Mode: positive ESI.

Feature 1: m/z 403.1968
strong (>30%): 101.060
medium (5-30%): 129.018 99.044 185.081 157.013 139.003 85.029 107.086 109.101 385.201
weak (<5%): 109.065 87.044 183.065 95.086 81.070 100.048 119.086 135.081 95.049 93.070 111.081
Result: Composition C19H31O9+; not identified further. Confidence 0.94. Observed at 8.1 min.
Assigned peaks: 81.070 C6H9+; 85.029 C4H5O2+; 87.044 C4H7O2+; 93.070 C7H9+; 95.049 C6H7O+; 95.086 C7H11+; 99.044 C5H7O2+; 101.060 C5H9O2+; 107.086 C8H11+; 109.065 C7H9O+; 109.101 C8H13+; 111.081 C7H11O+; 119.086 C9H11+; 129.018 C5H5O4+; 135.081 C9H11O+; 157.013 C6H5O5+; 183.065 C9H11O4+; 185.081 C9H13O4+

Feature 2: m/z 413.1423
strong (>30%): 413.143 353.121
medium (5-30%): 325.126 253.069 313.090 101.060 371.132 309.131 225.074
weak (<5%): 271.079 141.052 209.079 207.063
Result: Ion C17H26NaO10+, likely [M+Na]+ of C17H26O10; structure open. Confidence 1.00. Observed at 8.4 min.
Assigned peaks: 101.060 C5H9O2+; 141.052 C5H10NaO3+; 207.063 C9H12NaO4+; 209.079 C9H14NaO4+; 225.074 C9H14NaO5+; 253.069 C10H14NaO6+; 271.079 C10H16NaO7+; 309.131 C14H22NaO6+; 313.090 C12H18NaO8+; 325.126 C14H22NaO7+ loss of C3H4O3; 353.121 C15H22NaO8+ loss of C2H4O2; 371.132 C15H24NaO9+ loss of C2H2O; 413.143 C17H26NaO10+ (precursor)

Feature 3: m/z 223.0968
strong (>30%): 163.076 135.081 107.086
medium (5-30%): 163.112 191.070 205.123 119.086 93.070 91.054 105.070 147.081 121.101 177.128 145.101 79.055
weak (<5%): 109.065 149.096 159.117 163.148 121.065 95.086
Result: Level 3: related to the [M+H-H2O]+ ion of Genipin, COC(=O)C1=COC(O)C2C(CO)=CCC12, with +CH2 (+14.0157 Da). That gives C12H15O4+. The link is tentative. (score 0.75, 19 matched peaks). Observed at 6.4 min.
Assigned peaks: 79.055 C6H7+; 91.054 C7H7+; 93.070 C7H9+; 95.086 C7H11+; 105.070 C8H9+; 107.086 C8H11+; 109.065 C7H9O+; 119.086 C9H11+; 121.065 C8H9O+; 135.081 C9H11O+ loss of C3H4O3; 147.081 C10H11O+ loss of C2H4O3; 149.096 C10H13O+ loss of C2H2O3; 163.076 C10H11O2+ loss of C2H4O2; 191.070 C11H11O3+ loss of CH4O

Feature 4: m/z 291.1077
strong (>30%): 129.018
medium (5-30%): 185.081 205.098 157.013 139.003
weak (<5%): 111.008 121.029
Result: Ion C12H19O8+, likely [M+H]+ of C12H18O8; structure open. Confidence 0.94. Observed at 7.0 min.
Assigned peaks: 111.008 C5H3O3+; 121.029 C7H5O2+; 129.018 C5H5O4+; 157.013 C6H5O5+; 185.081 C9H13O4+

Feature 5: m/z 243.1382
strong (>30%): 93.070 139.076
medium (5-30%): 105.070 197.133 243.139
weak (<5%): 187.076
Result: Composition C16H19O2+; not identified further. Confidence 0.98. Observed at 6.9 min.
Assigned peaks: 93.070 C7H9+; 105.070 C8H9+; 139.076 C8H11O2+; 187.076 C12H11O2+ loss of C4H8; 197.133 C15H17+ loss of CH2O2; 243.139 C16H19O2+ (precursor)

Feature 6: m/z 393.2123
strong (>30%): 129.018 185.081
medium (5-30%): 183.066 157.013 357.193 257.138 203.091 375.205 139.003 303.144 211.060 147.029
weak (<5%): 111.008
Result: Ion C18H33O9+, likely [M+H]+ of C18H32O9; structure open. Confidence 0.98. Observed at 6.9 min.
Assigned peaks: 111.008 C5H3O3+; 129.018 C5H5O4+; 147.029 C5H7O5+; 157.013 C6H5O5+; 183.066 C9H11O4+; 185.081 C9H13O4+; 203.091 C9H15O5+; 211.060 C10H11O5+; 257.138 C13H21O5+; 303.144 C14H23O7+ loss of C4H10O2

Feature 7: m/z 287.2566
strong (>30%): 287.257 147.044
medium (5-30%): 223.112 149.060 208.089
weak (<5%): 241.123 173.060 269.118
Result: Unassigned. Observed at 8.9 min.

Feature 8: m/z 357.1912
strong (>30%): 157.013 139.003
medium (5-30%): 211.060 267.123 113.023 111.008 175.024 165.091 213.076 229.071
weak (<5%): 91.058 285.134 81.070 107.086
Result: Composition C18H29O7+; not identified further. Confidence 0.93. Observed at 8.2 min.
Assigned peaks: 81.070 C6H9+; 107.086 C8H11+; 111.008 C5H3O3+; 113.023 C5H5O3+; 157.013 C6H5O5+; 165.091 C10H13O2+; 175.024 C6H7O6+; 211.060 C10H11O5+; 213.076 C10H13O5+; 229.071 C10H13O6+; 267.123 C14H19O5+ loss of C4H10O2; 285.134 C14H21O6+ loss of C4H8O

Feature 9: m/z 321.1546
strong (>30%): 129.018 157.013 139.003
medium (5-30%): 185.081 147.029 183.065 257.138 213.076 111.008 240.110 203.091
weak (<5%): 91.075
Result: Ion C14H25O8+, likely [M+H]+ of C14H24O8; structure open. Likely class: Carboxylic acids and derivatives. Confidence 1.00. Observed at 6.1 min.
Assigned peaks: 91.075 C4H11O2+; 111.008 C5H3O3+; 129.018 C5H5O4+; 147.029 C5H7O5+; 157.013 C6H5O5+; 185.081 C9H13O4+; 203.091 C9H15O5+; 257.138 C13H21O5+ loss of CH2O2 + H2O

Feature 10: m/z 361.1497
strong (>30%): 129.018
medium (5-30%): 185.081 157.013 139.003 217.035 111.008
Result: Ion C16H25O9+, likely [M+H]+ of C16H24O9; structure open. Confidence 0.74. Observed at 7.5 min.
Assigned peaks: 111.008 C5H3O3+; 129.018 C5H5O4+; 157.013 C6H5O5+; 185.081 C9H13O4+; 217.035 C8H9O7+

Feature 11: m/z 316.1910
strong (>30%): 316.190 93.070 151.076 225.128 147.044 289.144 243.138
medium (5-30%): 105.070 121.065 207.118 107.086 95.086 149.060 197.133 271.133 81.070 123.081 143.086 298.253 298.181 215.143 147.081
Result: Ion C19H26NO3+, likely [M+H]+ of C19H25NO3; structure open. Confidence 0.76. Observed at 8.7 min.
Assigned peaks: 81.070 C6H9+; 93.070 C7H9+; 95.086 C7H11+; 105.070 C8H9+; 107.086 C8H11+; 121.065 C8H9O+; 123.081 C8H11O+; 143.086 C11H11+; 147.044 C9H7O2+; 147.081 C10H11O+; 149.060 C9H9O2+; 151.076 C9H11O2+; 197.133 C15H17+; 207.118 C16H15+; 215.143 C15H19O+; 225.128 C16H17O+ loss of C3H9NO2; 243.138 C16H19O2+ loss of C3H7NO; 271.133 C17H19O3+ loss of C2H7N; 298.181 C19H24NO2+ loss of H2O; 316.190 C19H26NO3+ (precursor)

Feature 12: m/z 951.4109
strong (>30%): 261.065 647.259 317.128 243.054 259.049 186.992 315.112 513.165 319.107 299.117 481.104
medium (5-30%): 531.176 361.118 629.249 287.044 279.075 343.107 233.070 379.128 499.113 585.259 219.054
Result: Unassigned. Observed at 8.7 min.

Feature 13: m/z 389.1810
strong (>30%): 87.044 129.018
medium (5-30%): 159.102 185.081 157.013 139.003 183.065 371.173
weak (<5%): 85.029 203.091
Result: Composition C18H29O9+; not identified further. Confidence 0.93. Observed at 7.9 min.
Assigned peaks: 85.029 C4H5O2+; 87.044 C4H7O2+; 129.018 C5H5O4+; 157.013 C6H5O5+; 159.102 C8H15O3+; 183.065 C9H11O4+; 185.081 C9H13O4+; 203.091 C9H15O5+

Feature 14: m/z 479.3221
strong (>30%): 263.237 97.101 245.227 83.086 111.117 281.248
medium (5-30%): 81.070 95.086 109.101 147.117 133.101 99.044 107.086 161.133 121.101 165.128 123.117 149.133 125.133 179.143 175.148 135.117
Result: Ion C24H47O9+, likely [M+H]+ of C24H46O9; structure open. Confidence 0.99. Observed at 7.4 min.
Assigned peaks: 81.070 C6H9+; 83.086 C6H11+; 95.086 C7H11+; 97.101 C7H13+; 99.044 C5H7O2+; 107.086 C8H11+; 109.101 C8H13+; 111.117 C8H15+; 121.101 C9H13+; 123.117 C9H15+; 125.133 C9H17+; 133.101 C10H13+; 135.117 C10H15+; 147.117 C11H15+; 149.133 C11H17+; 161.133 C12H17+; 165.128 C11H17O+; 175.148 C13H19+; 179.143 C12H19O+; 245.227 C18H29+; 263.237 C18H31O+; 281.248 C18H33O2+

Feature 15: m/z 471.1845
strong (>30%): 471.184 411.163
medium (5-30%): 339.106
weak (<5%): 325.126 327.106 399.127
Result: Ion C20H32NaO11+, likely [M+Na]+ of C20H32O11; structure open. Confidence 0.98. Observed at 8.3 min.
Assigned peaks: 325.126 C14H22NaO7+; 327.106 C13H20NaO8+; 339.106 C14H20NaO8+; 399.127 C16H24NaO10+ loss of C4H8O; 411.163 C18H28NaO9+ loss of C2H4O2; 471.184 C20H32NaO11+ (precursor)

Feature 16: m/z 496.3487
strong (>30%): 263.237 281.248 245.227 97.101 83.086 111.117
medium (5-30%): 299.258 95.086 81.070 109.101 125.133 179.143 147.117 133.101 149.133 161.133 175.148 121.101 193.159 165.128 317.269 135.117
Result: Ion C24H50NO9+, likely [M+NH4]+ of C24H46O9; structure open. Likely class: Fatty Acyls. Confidence 0.99. Observed at 7.4 min.
Assigned peaks: 81.070 C6H9+; 83.086 C6H11+; 95.086 C7H11+; 97.101 C7H13+; 109.101 C8H13+; 111.117 C8H15+; 121.101 C9H13+; 125.133 C9H17+; 133.101 C10H13+; 135.117 C10H15+; 147.117 C11H15+; 149.133 C11H17+; 161.133 C12H17+; 165.128 C11H17O+; 175.148 C13H19+; 179.143 C12H19O+; 193.159 C13H21O+; 245.227 C18H29+; 263.237 C18H31O+; 299.258 C18H35O3+; 317.269 C18H37O4+

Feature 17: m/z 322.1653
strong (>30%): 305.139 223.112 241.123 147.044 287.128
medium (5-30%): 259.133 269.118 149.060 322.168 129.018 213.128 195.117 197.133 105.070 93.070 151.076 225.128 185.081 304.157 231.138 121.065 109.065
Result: Composition C17H24NO5+; not identified further. Confidence 1.00. Observed at 6.2 min.
Assigned peaks: 93.070 C7H9+; 105.070 C8H9+; 109.065 C7H9O+; 121.065 C8H9O+; 129.018 C5H5O4+; 147.044 C9H7O2+; 149.060 C9H9O2+; 151.076 C9H11O2+; 185.081 C9H13O4+; 195.117 C15H15+; 197.133 C15H17+; 213.128 C15H17O+; 223.112 C16H15O+ loss of CH9NO4; 225.128 C16H17O+ loss of CH7NO4; 231.138 C15H19O2+ loss of C2H5NO3; 241.123 C16H17O2+ loss of CH7NO3; 259.133 C16H19O3+ loss of CH5NO2; 269.118 C17H17O3+ loss of 2 H2O + NH3; 287.128 C17H19O4+ loss of H2O + NH3; 305.139 C17H21O5+ loss of NH3; 322.168 C17H24NO5+ (precursor)

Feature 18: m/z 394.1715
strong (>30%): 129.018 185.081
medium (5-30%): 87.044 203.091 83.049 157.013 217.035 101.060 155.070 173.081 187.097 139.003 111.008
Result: Ion C16H28NO10+, likely [M+NH4]+ of C16H24O10; structure open. Confidence 0.98. Observed at 7.0 min.
Assigned peaks: 83.049 C5H7O+; 87.044 C4H7O2+; 101.060 C5H9O2+; 111.008 C5H3O3+; 129.018 C5H5O4+; 155.070 C8H11O3+; 157.013 C6H5O5+; 173.081 C8H13O4+; 185.081 C9H13O4+; 187.097 C9H15O4+; 203.091 C9H15O5+; 217.035 C8H9O7+

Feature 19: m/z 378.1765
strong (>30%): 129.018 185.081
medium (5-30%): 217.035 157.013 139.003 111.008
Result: Ion C16H28NO9+, likely [M+NH4]+ of C16H24O9; structure open. Confidence 0.99. Observed at 7.5 min.
Assigned peaks: 111.008 C5H3O3+; 129.018 C5H5O4+; 157.013 C6H5O5+; 185.081 C9H13O4+; 217.035 C8H9O7+

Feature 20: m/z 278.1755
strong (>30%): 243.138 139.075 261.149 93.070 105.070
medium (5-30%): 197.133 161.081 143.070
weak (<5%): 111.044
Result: Composition C16H24NO3+; not identified further. Confidence 1.00. Observed at 6.9 min.
Assigned peaks: 93.070 C7H9+; 105.070 C8H9+; 111.044 C6H7O2+; 139.075 C8H11O2+; 143.070 C7H11O3+; 197.133 C15H17+ loss of CH7NO3; 243.138 C16H19O2+ loss of H2O + NH3; 261.149 C16H21O3+ loss of NH3

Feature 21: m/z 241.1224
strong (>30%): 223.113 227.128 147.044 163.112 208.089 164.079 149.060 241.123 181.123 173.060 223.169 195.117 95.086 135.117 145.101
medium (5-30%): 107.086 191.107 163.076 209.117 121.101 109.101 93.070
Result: Composition C16H17O2+; not identified further. Confidence 1.00. Observed at 7.7 min.
Assigned peaks: 93.070 C7H9+; 95.086 C7H11+; 107.086 C8H11+; 109.101 C8H13+; 121.101 C9H13+; 145.101 C11H13+ loss of C5H4O2; 147.044 C9H7O2+ loss of C7H10; 149.060 C9H9O2+ loss of C7H8; 163.076 C10H11O2+ loss of C6H6; 173.060 C11H9O2+ loss of C5H8; 191.107 C12H15O2+ loss of C4H2; 195.117 C15H15+ loss of CH2O2; 208.089 C15H12O+•; 223.113 C16H15O+ loss of H2O; 241.123 C16H17O2+ (precursor)

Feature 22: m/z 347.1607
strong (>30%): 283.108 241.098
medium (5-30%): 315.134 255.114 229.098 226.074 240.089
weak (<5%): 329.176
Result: Ion C18H23N2O5+, likely [M+H]+ of C18H22N2O5; structure open. Confidence 0.94. Observed at 7.0 min.
Assigned peaks: 226.074 C13H10N2O2+•; 229.098 C13H13N2O2+; 241.098 C14H13N2O2+; 255.114 C15H15N2O2+ loss of C3H8O3; 283.108 C16H15N2O3+ loss of C2H8O2; 315.134 C17H19N2O4+ loss of CH4O

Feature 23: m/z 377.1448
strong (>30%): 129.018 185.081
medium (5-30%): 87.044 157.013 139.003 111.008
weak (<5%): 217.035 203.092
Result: Composition C16H25O10+; not identified further. Confidence 0.99. Observed at 7.0 min.
Assigned peaks: 87.044 C4H7O2+; 111.008 C5H3O3+; 129.018 C5H5O4+; 157.013 C6H5O5+; 185.081 C9H13O4+; 203.092 C9H15O5+; 217.035 C8H9O7+

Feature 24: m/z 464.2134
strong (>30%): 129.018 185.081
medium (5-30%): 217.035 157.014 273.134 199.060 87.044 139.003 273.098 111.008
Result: Ion C20H34NO11+, likely [M+NH4]+ of C20H30O11; structure open. Confidence 0.96. Observed at 8.3 min.
Assigned peaks: 87.044 C4H7O2+; 111.008 C5H3O3+; 129.018 C5H5O4+; 157.014 C6H5O5+; 185.081 C9H13O4+; 199.060 C9H11O5+; 217.035 C8H9O7+; 273.098 C12H17O7+; 273.134 C13H21O6+

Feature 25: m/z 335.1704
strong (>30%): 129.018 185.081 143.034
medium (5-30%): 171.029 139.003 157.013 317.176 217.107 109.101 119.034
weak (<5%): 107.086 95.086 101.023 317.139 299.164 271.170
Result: Ion C15H27O8+, likely [M+H]+ of C15H26O8; structure open. Confidence 0.94. Observed at 6.9 min.
Assigned peaks: 95.086 C7H11+; 101.023 C4H5O3+; 107.086 C8H11+; 109.101 C8H13+; 119.034 C4H7O4+; 129.018 C5H5O4+; 143.034 C6H7O4+; 157.013 C6H5O5+; 171.029 C7H7O5+; 185.081 C9H13O4+; 217.107 C10H17O5+

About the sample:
Source given for the study: environmental samples
Mass spectrometer: Q Exactive
Study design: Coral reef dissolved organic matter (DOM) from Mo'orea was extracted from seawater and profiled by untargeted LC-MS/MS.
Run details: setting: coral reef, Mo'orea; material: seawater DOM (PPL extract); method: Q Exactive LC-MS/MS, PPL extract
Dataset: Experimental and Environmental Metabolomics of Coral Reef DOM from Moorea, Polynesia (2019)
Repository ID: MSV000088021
